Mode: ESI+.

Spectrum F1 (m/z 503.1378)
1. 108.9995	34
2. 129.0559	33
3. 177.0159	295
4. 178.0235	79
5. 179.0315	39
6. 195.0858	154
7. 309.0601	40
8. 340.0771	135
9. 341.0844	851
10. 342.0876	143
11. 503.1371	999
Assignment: Ion C19H28NaO14+, likely [M+Na]+ of C19H28O14; structure open. Likely class: Organooxygen compounds. Estimated probability 0.98. Eluted at 0.4 min.
Possible structures for C19H28O14 [M+Na]+ (probability): COc1cc(O)cc(OC2OC(CO)C(O)C(O)C2O)c1OC1OC(CO)C(O)C(O)C1O (in silico), p=0.11 | COc1c(OC2OC(CO)C(O)C(O)C2O)ccc(OC2OC(CO)C(O)C(O)C2O)c1O (in silico), p=0.04 | COc1cc(OC2OC(CO)C(O)C(O)C2O)cc(O)c1OC1OC(CO)C(O)C(O)C1O (in silico), p=0.04 | not listed, p=0.81

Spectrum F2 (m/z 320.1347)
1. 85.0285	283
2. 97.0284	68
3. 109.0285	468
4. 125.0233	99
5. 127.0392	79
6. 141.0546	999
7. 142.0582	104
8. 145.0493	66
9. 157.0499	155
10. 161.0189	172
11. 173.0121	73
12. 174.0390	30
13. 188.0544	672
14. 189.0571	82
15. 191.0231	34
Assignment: Composition C13H22NO8+; not identified further. Likely class: Organooxygen compounds. Estimated probability 1.00. Eluted at 0.5 min.

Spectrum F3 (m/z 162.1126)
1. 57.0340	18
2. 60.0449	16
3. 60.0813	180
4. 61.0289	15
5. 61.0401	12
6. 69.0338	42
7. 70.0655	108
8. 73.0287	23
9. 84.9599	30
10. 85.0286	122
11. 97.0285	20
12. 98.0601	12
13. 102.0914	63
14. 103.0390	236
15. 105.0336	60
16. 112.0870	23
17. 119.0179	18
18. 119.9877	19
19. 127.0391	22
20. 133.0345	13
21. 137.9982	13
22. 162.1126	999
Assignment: Composition C7H16NO3+; not identified further. Estimated probability 1.00. Eluted at 0.3 min.

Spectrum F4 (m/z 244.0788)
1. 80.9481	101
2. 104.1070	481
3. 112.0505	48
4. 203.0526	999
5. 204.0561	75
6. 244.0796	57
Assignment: Ion C8H15NNaO6+, likely [M+Na]+ of C8H15NO6; structure open. Likely class: Organooxygen compounds. Estimated probability 0.95. Eluted at 0.3 min.
Possible structures for C8H15NO6 [M+Na]+ (probability): N-acetylglucosamine, CC(=O)NC1C(O)OC(CO)C(O)C1O, p=0.06 | N#CCC(O)C(O)C(O)C(O)C(O)CO (in silico), p=0.05 | N-Acetyl-D-Mannosamine, CC(=O)NC(C=O)C(O)C(O)C(O)CO, p=0.04 | 2-ethanimidoyl-6-(hydroxymethyl)oxane-2,3,4,5-tetrol, CC(=N)C1(O)OC(CO)C(O)C(O)C1O, p=0.03 | not listed, p=0.82

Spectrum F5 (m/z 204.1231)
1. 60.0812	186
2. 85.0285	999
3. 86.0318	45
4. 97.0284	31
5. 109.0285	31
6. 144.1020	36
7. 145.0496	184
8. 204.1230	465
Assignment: [M]+, C9H18NO4, CC(=O)OC(CC(=O)O)C[N+](C)(C)C, Acetylcarnitine [level 2] Shorthand CAR 2:0. (Fatty Acyls). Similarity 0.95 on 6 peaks. Eluted at 0.4 min.

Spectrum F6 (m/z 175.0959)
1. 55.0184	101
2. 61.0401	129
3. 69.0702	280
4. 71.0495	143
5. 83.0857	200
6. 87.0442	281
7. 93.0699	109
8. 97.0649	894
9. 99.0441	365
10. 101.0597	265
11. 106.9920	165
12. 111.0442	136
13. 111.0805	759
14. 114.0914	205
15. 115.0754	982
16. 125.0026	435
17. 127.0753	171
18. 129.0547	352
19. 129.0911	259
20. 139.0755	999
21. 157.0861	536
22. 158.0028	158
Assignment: Composition C8H15O4+; not identified further. Estimated probability 0.99. Eluted at 0.5 min.

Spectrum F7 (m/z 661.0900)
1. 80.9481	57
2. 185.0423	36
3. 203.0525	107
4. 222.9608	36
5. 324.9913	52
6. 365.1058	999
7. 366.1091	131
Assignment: Not annotated. Eluted at 0.3 min.

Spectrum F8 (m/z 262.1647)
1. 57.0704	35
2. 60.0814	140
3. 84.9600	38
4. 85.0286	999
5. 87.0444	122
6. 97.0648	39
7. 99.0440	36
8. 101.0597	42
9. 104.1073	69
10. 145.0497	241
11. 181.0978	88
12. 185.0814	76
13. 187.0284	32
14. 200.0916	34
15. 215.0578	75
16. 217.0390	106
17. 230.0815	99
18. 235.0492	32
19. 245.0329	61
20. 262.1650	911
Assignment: acylcarnitine; CAR 5:0;O; C12H23NO5; [M+H]+. Eluted at 0.5 min.

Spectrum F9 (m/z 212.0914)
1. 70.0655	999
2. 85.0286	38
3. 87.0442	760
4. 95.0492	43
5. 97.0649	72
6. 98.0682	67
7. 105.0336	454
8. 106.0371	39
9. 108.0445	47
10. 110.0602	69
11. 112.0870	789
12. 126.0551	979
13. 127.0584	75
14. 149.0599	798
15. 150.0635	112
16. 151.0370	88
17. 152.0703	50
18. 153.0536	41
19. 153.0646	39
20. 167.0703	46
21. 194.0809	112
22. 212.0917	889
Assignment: Composition C10H14NO4+; not identified further. Likely class: Pyridines and derivatives. Estimated probability 0.99. Eluted at 0.4 min.
Possible structures for C10H13NO4 [M+H]+ (probability): 4-(3-hydroxy-2-methyl-4-oxo-1-pyridinyl)butanoic acid, Cc1c(O)c(=O)ccn1CCCC(=O)O, p=0.27 | not listed, p=0.73

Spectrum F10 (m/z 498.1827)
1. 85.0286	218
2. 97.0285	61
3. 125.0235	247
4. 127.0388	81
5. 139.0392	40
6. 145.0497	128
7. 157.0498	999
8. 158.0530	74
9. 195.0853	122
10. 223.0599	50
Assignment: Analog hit: Orcinol gentiobioside | Cc1cc(O)cc(OC2OC(COC3OC(CO)C(O)C(O)C3O)C(O)C(O)C2O)c1 | [M+NH4]+ | delta +31.9898 | +O2. (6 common, 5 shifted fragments) Ion C19H32NO14+, neutral C19H28O14. Treat the relationship as a lead only. Eluted at 0.4 min.

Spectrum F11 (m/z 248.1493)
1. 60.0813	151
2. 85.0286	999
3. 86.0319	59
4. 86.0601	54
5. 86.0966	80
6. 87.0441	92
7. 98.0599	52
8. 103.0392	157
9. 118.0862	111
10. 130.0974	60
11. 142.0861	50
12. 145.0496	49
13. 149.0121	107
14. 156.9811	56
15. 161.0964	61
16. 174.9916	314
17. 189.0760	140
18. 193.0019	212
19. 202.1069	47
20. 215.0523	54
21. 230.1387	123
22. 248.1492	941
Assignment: Level 3: CAR 4:0;O | C11H21NO5 | [M+H]+. Eluted at 0.4 min.

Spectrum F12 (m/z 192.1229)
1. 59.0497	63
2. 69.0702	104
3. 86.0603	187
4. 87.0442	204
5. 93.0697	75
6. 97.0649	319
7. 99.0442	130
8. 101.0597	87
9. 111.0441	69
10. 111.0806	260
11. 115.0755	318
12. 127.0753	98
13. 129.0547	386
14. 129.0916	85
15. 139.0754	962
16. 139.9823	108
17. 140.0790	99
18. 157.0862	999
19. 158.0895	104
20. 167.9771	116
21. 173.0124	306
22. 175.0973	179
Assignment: Composition C8H18NO4+; not identified further. Estimated probability 1.00. Eluted at 0.5 min.

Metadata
Sample origin: Homo sapiens
Mass spectrometer: Q Exactive
Material: oral cavity swab
Time: day 4
Method: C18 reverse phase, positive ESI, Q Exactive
Extract: ethanol-water (9:1)
